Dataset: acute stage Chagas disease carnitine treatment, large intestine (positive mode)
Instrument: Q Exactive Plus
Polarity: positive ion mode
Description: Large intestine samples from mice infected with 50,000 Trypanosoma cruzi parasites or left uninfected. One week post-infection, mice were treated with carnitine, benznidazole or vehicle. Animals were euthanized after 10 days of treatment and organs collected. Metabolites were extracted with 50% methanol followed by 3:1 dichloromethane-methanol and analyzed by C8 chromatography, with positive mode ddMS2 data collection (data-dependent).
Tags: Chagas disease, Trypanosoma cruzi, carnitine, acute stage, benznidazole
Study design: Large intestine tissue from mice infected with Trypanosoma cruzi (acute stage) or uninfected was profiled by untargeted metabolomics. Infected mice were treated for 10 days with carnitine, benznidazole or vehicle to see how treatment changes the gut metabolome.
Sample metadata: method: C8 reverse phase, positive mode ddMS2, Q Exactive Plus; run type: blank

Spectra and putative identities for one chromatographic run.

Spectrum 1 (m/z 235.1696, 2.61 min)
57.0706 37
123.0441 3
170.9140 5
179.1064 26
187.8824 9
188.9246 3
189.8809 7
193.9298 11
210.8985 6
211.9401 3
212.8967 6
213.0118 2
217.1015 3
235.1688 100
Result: Ion C15H23O2+, likely [M+H]+ of C15H22O2; structure open.
Ranked candidates for C15H22O2 [M+H]+: 3,5-Ditert-butyl-4-hydroxybenzaldehyde, CC(C)(C)c1cc(C=O)cc(C(C)(C)C)c1O (9%); 3,5-Di-tert-butylsalicylaldehyde, CC(C)(C)c1cc(C=O)c(O)c(C(C)(C)C)c1 (9%); 3,5-Di-tert-butylbenzoic acid, CC(C)(C)c1cc(C(=O)O)cc(C(C)(C)C)c1 (4%); none of these (78%)
Assigned peaks: 235.1688 = C15H23O2+ (precursor); 179.1064 = C11H15O2+ loss of C4H8; 123.0441 = C7H7O2+; 57.0706 = C4H9+

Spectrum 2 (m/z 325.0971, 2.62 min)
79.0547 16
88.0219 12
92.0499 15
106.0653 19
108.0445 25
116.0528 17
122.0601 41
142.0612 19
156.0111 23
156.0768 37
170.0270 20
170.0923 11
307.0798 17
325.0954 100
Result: Ion C13H17N4O4S+, likely [M+H]+ of C13H16N4O4S; structure open. Class: Benzene and substituted derivatives.
Assigned peaks: 325.0954 = C13H17N4O4S+ (precursor); 170.0923 = C7H12N3O2+; 170.0270 = C7H8NO2S+; 156.0768 = C6H10N3O2+; 156.0111 = C6H6NO2S+; 142.0612 = C5H8N3O2+; 122.0601 = C7H8NO+; 116.0528 = C5H10NS+; 108.0445 = C6H6NO+; 106.0653 = C7H8N+; 92.0499 = C6H6N+; 88.0219 = C3H6NS+; 79.0547 = C6H7+

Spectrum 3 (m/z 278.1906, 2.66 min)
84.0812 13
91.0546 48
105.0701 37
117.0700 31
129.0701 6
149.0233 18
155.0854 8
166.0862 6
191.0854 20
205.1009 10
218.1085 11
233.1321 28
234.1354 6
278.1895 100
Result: The ion is C20H24N+. Class: Dibenzocycloheptenes.
Assigned peaks: 278.1895 = C20H24N+ (precursor); 233.1321 = C18H17+ loss of C2H7N; 218.1085 = C17H14+•; 205.1009 = C16H13+ loss of C4H11N; 191.0854 = C15H11+ loss of C5H13N; 155.0854 = C12H11+; 129.0701 = C10H9+; 117.0700 = C9H9+; 105.0701 = C8H9+; 91.0546 = C7H7+; 84.0812 = C5H10N+

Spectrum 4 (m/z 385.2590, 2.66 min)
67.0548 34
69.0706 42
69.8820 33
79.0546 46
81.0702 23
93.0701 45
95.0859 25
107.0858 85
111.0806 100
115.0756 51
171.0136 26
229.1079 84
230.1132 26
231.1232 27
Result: The ion is C21H37O6+.
Assigned peaks: 231.1232 = C11H19O5+; 229.1079 = C11H17O5+; 115.0756 = C6H11O2+; 111.0806 = C7H11O+; 107.0858 = C8H11+; 95.0859 = C7H11+; 93.0701 = C7H9+; 81.0702 = C6H9+; 79.0546 = C6H7+; 69.0706 = C5H9+; 67.0548 = C5H7+

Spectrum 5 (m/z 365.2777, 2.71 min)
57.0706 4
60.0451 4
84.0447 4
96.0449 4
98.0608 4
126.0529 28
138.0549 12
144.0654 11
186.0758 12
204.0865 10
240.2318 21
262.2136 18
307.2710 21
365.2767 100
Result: Lauramidopropyl betaine, CCCCCCCCCCCC(=O)NCCC[N+](C)(C)CC(=O)[O-] or a close isomer (C19H38N2O3, [M+Na]+).
Ranked candidates for C19H38N2O3 [M+Na]+: Lauramidopropyl betaine, CCCCCCCCCCCC(=O)NCCC[N+](C)(C)CC(=O)[O-] (91%); none of these (9%)
Assigned peaks: 365.2767 = C19H38N2NaO3+ (precursor); 262.2136 = C15H29NNaO+; 240.2318 = C15H30NO+; 144.0654 = C6H10NO3+; 138.0549 = C7H8NO2+; 126.0529 = C4H9NNaO2+; 98.0608 = C5H8NO+; 96.0449 = C5H6NO+; 84.0447 = C4H6NO+; 60.0451 = C2H6NO+; 57.0706 = C4H9+

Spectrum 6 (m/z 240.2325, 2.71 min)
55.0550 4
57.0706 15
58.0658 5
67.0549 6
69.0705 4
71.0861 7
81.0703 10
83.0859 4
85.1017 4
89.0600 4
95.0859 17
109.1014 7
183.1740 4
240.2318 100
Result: The ion is C15H30NO+. Co-elutes with 5, which gives this ion as a fragment: possibly formed in the source.
Assigned peaks: 240.2318 = C15H30NO+ (precursor); 183.1740 = C12H23O+ loss of C3H7N; 109.1014 = C8H13+; 95.0859 = C7H11+; 85.1017 = C6H13+; 83.0859 = C6H11+; 81.0703 = C6H9+; 71.0861 = C5H11+; 69.0705 = C5H9+; 67.0549 = C5H7+; 58.0658 = C3H8N+; 57.0706 = C4H9+; 55.0550 = C4H7+

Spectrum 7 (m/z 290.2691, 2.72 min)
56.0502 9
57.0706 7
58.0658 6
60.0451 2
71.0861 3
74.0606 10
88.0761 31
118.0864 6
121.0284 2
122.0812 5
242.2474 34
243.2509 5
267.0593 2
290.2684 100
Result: The ion is C16H36NO3+. Class: Organonitrogen compounds.
Assigned peaks: 290.2684 = C16H36NO3+ (precursor); 242.2474 = C15H32NO+ loss of CH4O2; 122.0812 = C4H12NO3+; 118.0864 = C5H12NO2+; 88.0761 = C4H10NO+; 74.0606 = C3H8NO+; 71.0861 = C5H11+; 60.0451 = C2H6NO+; 58.0658 = C3H8N+; 57.0706 = C4H9+; 56.0502 = C3H6N+

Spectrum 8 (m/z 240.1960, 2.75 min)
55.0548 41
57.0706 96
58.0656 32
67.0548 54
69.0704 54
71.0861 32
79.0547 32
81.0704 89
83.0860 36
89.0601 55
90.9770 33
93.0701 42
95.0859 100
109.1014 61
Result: The ion is C14H26NO2+.
Assigned peaks: 109.1014 = C8H13+; 95.0859 = C7H11+; 93.0701 = C7H9+; 83.0860 = C6H11+; 81.0704 = C6H9+; 79.0547 = C6H7+; 71.0861 = C5H11+; 69.0704 = C5H9+; 67.0548 = C5H7+; 57.0706 = C4H9+; 55.0548 = C4H7+

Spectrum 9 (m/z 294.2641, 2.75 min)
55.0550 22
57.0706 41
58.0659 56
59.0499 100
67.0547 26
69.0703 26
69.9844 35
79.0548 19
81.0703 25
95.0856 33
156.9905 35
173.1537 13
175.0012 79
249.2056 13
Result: The ion is C15H36NO4+. Class: Organooxygen compounds.
Assigned peaks: 249.2056 = C13H29O4+ loss of C2H7N; 95.0856 = C7H11+; 81.0703 = C6H9+; 79.0548 = C6H7+; 69.0703 = C5H9+; 67.0547 = C5H7+; 59.0499 = C3H7O+; 57.0706 = C4H9+; 55.0550 = C4H7+

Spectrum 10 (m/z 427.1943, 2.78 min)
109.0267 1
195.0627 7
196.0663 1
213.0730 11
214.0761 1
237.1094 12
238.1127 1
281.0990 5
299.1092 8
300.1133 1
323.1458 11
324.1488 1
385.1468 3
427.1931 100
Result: Ion C19H32NaO9+, likely [M+Na]+ of C19H32O9; structure open.
Ranked candidates for C19H32O9 [M+Na]+: CC(O)CC(=O)OC(C)CC(=O)OC(C)CC(=O)OC(C)CC(=O)OC(C)C (in silico) (20%); none of these (80%)
Assigned peaks: 427.1931 = C19H32NaO9+ (precursor); 385.1468 = C16H26NaO9+ loss of C3H6; 323.1458 = C15H24NaO6+; 281.0990 = C12H18NaO6+; 237.1094 = C11H18NaO4+; 213.0730 = C8H14NaO5+; 195.0627 = C8H12NaO4+; 109.0267 = C4H6NaO2+

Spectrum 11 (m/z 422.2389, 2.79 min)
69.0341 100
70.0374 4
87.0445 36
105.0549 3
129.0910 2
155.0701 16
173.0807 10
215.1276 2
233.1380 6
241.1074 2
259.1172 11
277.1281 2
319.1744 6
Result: The ion is C19H36NO9+. This ion alone may not settle the call.
Assigned peaks: 259.1172 = C12H19O6+; 233.1380 = C11H21O5+; 173.0807 = C8H13O4+; 155.0701 = C8H11O3+; 87.0445 = C4H7O2+; 69.0341 = C4H5O+

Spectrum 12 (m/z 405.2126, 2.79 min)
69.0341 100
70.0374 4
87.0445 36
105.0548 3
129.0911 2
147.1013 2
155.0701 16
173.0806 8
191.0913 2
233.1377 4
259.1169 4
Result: Ion C19H33O9+, likely [M+H]+ of C19H32O9; structure open.
Ranked candidates for C19H32O9 [M+H]+: CC(O)CC(=O)OC(C)CC(=O)OC(C)CC(=O)OC(C)CC(=O)OC(C)C (in silico) (20%); none of these (80%)
Assigned peaks: 173.0806 = C8H13O4+; 155.0701 = C8H11O3+; 87.0445 = C4H7O2+; 69.0341 = C4H5O+

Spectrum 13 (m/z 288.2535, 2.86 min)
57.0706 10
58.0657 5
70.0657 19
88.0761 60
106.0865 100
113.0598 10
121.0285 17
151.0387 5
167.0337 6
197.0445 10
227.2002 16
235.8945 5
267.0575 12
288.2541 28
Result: Tentative: Lauryl diethanolamide (C16H33NO3, [M+H]+), CCCCCCCCCCCC(=O)N(CCO)CCO, or a close isomer. Branching and double-bond position are not determined by this spectrum.
Assigned peaks: 288.2541 = C16H34NO3+ (precursor); 227.2002 = C14H27O2+ loss of C2H7NO; 106.0865 = C4H12NO2+; 88.0761 = C4H10NO+; 70.0657 = C4H8N+; 57.0706 = C4H9+

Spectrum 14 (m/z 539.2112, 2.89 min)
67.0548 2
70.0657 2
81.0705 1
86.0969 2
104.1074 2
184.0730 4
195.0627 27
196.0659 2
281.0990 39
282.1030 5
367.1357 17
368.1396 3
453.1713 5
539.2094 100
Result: The ion is C24H36NaO12+.
Assigned peaks: 539.2094 = C24H36NaO12+ (precursor); 367.1357 = C16H24NaO8+; 281.0990 = C12H18NaO6+; 195.0627 = C8H12NaO4+; 67.0548 = C5H7+

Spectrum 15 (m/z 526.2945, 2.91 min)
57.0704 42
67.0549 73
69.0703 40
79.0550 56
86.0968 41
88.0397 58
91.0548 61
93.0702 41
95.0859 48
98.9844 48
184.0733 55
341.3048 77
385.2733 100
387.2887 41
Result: The ion is C27H45NO7P+. Class: Glycerophospholipids.
Assigned peaks: 387.2887 = C25H39O3+; 385.2733 = C25H37O3+; 341.3048 = C21H41O3+; 184.0733 = C5H15NO4P+; 98.9844 = H4O4P+; 95.0859 = C7H11+; 93.0702 = C7H9+; 91.0548 = C7H7+; 88.0397 = C3H6NO2+; 86.0968 = C5H12N+; 79.0550 = C6H7+; 69.0703 = C5H9+; 67.0549 = C5H7+; 57.0704 = C4H9+

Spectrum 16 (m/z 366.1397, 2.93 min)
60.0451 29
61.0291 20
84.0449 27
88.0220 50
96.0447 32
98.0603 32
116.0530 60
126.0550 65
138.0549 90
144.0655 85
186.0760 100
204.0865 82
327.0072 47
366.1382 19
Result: The ion is C14H24NO10+. Class: Organooxygen compounds.
Assigned peaks: 366.1382 = C14H24NO10+ (precursor); 204.0865 = C8H14NO5+; 186.0760 = C8H12NO4+; 144.0655 = C6H10NO3+; 138.0549 = C7H8NO2+; 126.0550 = C6H8NO2+; 98.0603 = C5H8NO+; 96.0447 = C5H6NO+; 84.0449 = C4H6NO+; 61.0291 = C2H5O2+; 60.0451 = C2H6NO+

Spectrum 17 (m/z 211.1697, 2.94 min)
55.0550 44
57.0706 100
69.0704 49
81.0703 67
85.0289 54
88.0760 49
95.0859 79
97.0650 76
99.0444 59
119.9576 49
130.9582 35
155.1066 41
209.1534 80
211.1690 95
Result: Ion C13H23O2+, likely [M+H]+ of C13H22O2; structure open.
Ranked candidates for C13H22O2 [M+H]+: 1,5-Dimethyl-1-vinylhex-4-enyl propionate, C=CC(C)(CCC=C(C)C)OC(=O)CC (17%); 2-[(6S)-6-methyloctyl]-2H-uran-5-one, CCC(C)CCCCCC1C=CC(=O)O1 (6%); none of these (77%)
Assigned peaks: 211.1690 = C13H23O2+ (precursor); 155.1066 = C9H15O2+ loss of C4H8; 99.0444 = C5H7O2+; 97.0650 = C6H9O+; 95.0859 = C7H11+; 85.0289 = C4H5O2+; 81.0703 = C6H9+; 69.0704 = C5H9+; 57.0706 = C4H9+; 55.0550 = C4H7+

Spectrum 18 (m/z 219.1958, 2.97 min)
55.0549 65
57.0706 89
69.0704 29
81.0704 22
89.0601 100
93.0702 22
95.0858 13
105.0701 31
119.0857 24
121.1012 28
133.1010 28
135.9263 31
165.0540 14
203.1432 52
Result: Ion C12H27O3+, likely [M+H]+ of C12H26O3; structure open. Class: Organooxygen compounds.
Ranked candidates for C12H26O3 [M+H]+: 1-[2-(2-butoxyethoxy)ethoxy]butane, CCCCOCCOCCOCCCC (48%); none of these (52%)
Assigned peaks: 121.1012 = C9H13+ loss of C3H14O3; 95.0858 = C7H11+; 93.0702 = C7H9+; 81.0704 = C6H9+; 69.0704 = C5H9+; 57.0706 = C4H9+; 55.0549 = C4H7+

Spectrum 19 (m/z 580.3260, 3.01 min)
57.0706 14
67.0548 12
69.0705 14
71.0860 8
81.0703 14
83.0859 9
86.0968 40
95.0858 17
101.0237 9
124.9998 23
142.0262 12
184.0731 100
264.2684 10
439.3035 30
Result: The ion is C27H51NO10P+. Class: Glycerophospholipids.
Assigned peaks: 264.2684 = C18H34N+; 184.0731 = C5H15NO4P+; 142.0262 = C2H9NO4P+; 124.9998 = C2H6O4P+; 101.0237 = C4H5O3+; 95.0858 = C7H11+; 86.0968 = C5H12N+; 83.0859 = C6H11+; 81.0703 = C6H9+; 71.0860 = C5H11+; 69.0705 = C5H9+; 67.0548 = C5H7+; 57.0706 = C4H9+

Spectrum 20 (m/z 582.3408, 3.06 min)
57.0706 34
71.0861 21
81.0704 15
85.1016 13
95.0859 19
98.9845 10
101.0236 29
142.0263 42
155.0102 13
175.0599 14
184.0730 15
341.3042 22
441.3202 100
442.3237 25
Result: The ion is C27H53NO10P+. Class: Glycerophospholipids.
Assigned peaks: 441.3202 = C25H45O6+; 184.0730 = C5H15NO4P+; 175.0599 = C7H11O5+; 155.0102 = C3H8O5P+; 142.0263 = C2H9NO4P+; 101.0236 = C4H5O3+; 98.9845 = H4O4P+; 95.0859 = C7H11+; 85.1016 = C6H13+; 81.0704 = C6H9+; 71.0861 = C5H11+; 57.0706 = C4H9+

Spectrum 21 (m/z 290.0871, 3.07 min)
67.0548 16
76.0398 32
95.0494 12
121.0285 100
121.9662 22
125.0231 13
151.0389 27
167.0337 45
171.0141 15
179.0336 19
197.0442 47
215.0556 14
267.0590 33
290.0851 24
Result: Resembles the [M+H-2H2O]+ spectrum of N-acetylneuraminate (CC(=O)NC1C(O)CC(O)(C(=O)O)OC1C(O)C(O)CO, m/z 274.0921); the precursor differs by +O. Ion formula C11H16NO8+. The scaffold is a hypothesis.
Assigned peaks: 290.0851 = C11H16NO8+ (precursor); 215.0556 = C9H11O6+ loss of C2H5NO2; 197.0442 = C9H9O5+ loss of C2H7NO3; 179.0336 = C9H7O4+; 167.0337 = C8H7O4+; 151.0389 = C8H7O3+; 125.0231 = C6H5O3+; 121.0285 = C7H5O2+; 95.0494 = C6H7O+; 76.0398 = C2H6NO2+

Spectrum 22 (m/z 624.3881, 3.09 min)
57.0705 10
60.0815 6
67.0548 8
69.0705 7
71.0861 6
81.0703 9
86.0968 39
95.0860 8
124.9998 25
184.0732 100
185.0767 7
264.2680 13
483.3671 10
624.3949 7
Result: The ion is C30H59NO10P+. Class: Glycerophospholipids.
Assigned peaks: 624.3949 = C30H59NO10P+ (precursor); 483.3671 = C28H51O6+; 264.2680 = C18H34N+; 184.0732 = C5H15NO4P+; 124.9998 = C2H6O4P+; 95.0860 = C7H11+; 86.0968 = C5H12N+; 81.0703 = C6H9+; 71.0861 = C5H11+; 69.0705 = C5H9+; 67.0548 = C5H7+; 60.0815 = C3H10N+; 57.0705 = C4H9+

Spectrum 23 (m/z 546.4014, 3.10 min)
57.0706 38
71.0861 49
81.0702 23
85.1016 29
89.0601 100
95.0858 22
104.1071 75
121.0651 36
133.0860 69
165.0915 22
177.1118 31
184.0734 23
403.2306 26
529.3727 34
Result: The ion is C29H56NO8+.
Assigned peaks: 529.3727 = C29H53O8+ loss of NH3; 184.0734 = C9H12O4+•; 165.0915 = C10H13O2+; 121.0651 = C8H9O+; 95.0858 = C7H11+; 85.1016 = C6H13+; 81.0702 = C6H9+; 71.0861 = C5H11+; 57.0706 = C4H9+

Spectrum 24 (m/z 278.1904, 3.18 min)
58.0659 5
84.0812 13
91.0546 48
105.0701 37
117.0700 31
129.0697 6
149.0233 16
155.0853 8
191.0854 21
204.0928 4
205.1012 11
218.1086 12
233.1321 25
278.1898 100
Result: The ion is C20H24N+. Class: Dibenzocycloheptenes.
Assigned peaks: 278.1898 = C20H24N+ (precursor); 233.1321 = C18H17+ loss of C2H7N; 218.1086 = C17H14+•; 205.1012 = C16H13+ loss of C4H11N; 191.0854 = C15H11+ loss of C5H13N; 155.0853 = C12H11+; 129.0697 = C10H9+; 117.0700 = C9H9+; 105.0701 = C8H9+; 91.0546 = C7H7+; 84.0812 = C5H10N+; 58.0659 = C3H8N+

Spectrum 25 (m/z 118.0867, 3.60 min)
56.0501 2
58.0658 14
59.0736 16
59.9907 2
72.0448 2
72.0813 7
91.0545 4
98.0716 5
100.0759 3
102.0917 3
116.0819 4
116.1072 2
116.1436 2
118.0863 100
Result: The ion is C5H12NO2+.
Assigned peaks: 100.0759 = C5H10NO+ loss of H2O; 72.0813 = C4H10N+ loss of CH2O2; 72.0448 = C3H6NO+ loss of C2H6O; 58.0658 = C3H8N+ loss of C2H4O2; 56.0501 = C3H6N+ loss of C2H6O2

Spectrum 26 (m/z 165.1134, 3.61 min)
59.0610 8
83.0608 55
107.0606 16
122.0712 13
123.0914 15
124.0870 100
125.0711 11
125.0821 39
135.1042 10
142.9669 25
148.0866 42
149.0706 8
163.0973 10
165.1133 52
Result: The ion is C8H13N4+.
Assigned peaks: 165.1133 = C8H13N4+ (precursor); 148.0866 = C8H10N3+ loss of NH3; 125.0821 = C5H9N4+ loss of C3H4; 124.0870 = C6H10N3+ loss of C2H3N; 123.0914 = C7H11N2+ loss of CH2N2; 122.0712 = C6H8N3+ loss of C2H5N; 107.0606 = C6H7N2+ loss of C2H6N2; 83.0608 = C4H7N2+ loss of C4H6N2; 59.0610 = C2H7N2+

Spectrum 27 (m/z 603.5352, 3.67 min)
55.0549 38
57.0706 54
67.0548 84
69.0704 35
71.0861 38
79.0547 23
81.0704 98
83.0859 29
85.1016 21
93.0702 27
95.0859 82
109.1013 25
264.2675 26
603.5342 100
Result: The ion is C39H71O4+.
Assigned peaks: 603.5342 = C39H71O4+ (precursor); 109.1013 = C8H13+; 95.0859 = C7H11+; 93.0702 = C7H9+; 85.1016 = C6H13+; 83.0859 = C6H11+; 81.0704 = C6H9+; 79.0547 = C6H7+; 71.0861 = C5H11+; 69.0704 = C5H9+; 67.0548 = C5H7+; 57.0706 = C4H9+; 55.0549 = C4H7+

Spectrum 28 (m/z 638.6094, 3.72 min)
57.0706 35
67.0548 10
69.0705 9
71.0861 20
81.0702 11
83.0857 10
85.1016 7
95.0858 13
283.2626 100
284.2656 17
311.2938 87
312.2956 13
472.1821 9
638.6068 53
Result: The ion is C40H80NO4+.
Assigned peaks: 638.6068 = C40H80NO4+ (precursor); 311.2938 = C20H39O2+; 283.2626 = C18H35O2+; 95.0858 = C7H11+; 85.1016 = C6H13+; 83.0857 = C6H11+; 81.0702 = C6H9+; 71.0861 = C5H11+; 69.0705 = C5H9+; 67.0548 = C5H7+; 57.0706 = C4H9+

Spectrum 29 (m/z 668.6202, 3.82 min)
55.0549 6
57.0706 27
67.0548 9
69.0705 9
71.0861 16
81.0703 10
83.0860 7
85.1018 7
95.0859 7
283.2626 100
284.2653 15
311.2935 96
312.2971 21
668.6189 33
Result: Best ion formula, uncertain: C41H82NO5+.
Assigned peaks: 668.6189 = C41H82NO5+ (precursor); 283.2626 = C18H35O2+; 95.0859 = C7H11+; 85.1018 = C6H13+; 83.0860 = C6H11+; 81.0703 = C6H9+; 71.0861 = C5H11+; 69.0705 = C5H9+; 67.0548 = C5H7+; 57.0706 = C4H9+; 55.0549 = C4H7+

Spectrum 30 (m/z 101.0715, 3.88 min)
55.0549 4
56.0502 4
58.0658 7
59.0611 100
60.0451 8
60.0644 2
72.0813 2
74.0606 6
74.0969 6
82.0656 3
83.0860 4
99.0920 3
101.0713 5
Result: Ion C4H9N2O+, likely [M+H]+ of C4H8N2O; structure open. Class: Carboxylic acids and derivatives.
Ranked candidates for C4H8N2O [M+H]+: CC(=O)N(C)C=N (in silico) (20%); none of these (80%)
Assigned peaks: 101.0713 = C4H9N2O+ (precursor); 74.0606 = C3H8NO+ loss of HCN; 60.0451 = C2H6NO+ loss of C2H3N; 59.0611 = C2H7N2+ loss of C2H2O; 58.0658 = C3H8N+ loss of HNCO

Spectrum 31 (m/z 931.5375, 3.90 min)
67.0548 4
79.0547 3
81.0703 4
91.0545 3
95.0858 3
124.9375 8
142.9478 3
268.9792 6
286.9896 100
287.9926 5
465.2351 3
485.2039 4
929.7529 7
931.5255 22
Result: No annotation.

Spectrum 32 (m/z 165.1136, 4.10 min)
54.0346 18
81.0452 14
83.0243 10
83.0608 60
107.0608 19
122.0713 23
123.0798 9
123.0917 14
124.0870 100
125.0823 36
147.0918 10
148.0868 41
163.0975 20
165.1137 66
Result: The ion is C8H13N4+.
Assigned peaks: 165.1137 = C8H13N4+ (precursor); 148.0868 = C8H10N3+ loss of NH3; 125.0823 = C5H9N4+ loss of C3H4; 124.0870 = C6H10N3+ loss of C2H3N; 123.0917 = C7H11N2+ loss of CH2N2; 122.0713 = C6H8N3+ loss of C2H5N; 107.0608 = C6H7N2+ loss of C2H6N2; 83.0608 = C4H7N2+ loss of C4H6N2; 81.0452 = C4H5N2+ loss of C4H8N2; 54.0346 = C3H4N+

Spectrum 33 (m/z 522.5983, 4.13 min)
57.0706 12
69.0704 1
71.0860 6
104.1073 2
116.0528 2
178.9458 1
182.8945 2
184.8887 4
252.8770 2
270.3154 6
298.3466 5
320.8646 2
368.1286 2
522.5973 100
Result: The ion is C36H76N+. Class: Organonitrogen compounds.
Ranked candidates for C36H75N [M+H]+: N,N-Didodecyl-1-dodecanamine, CCCCCCCCCCCCN(CCCCCCCCCCCC)CCCCCCCCCCCC (7%); 16-methyl-N-(16-methylheptadecyl)heptadecan-1-amine, CC(C)CCCCCCCCCCCCCCCNCCCCCCCCCCCCCCCC(C)C (4%); none of these (89%)
Assigned peaks: 522.5973 = C36H76N+ (precursor); 298.3466 = C20H44N+; 270.3154 = C18H40N+; 71.0860 = C5H11+; 69.0704 = C5H9+; 57.0706 = C4H9+
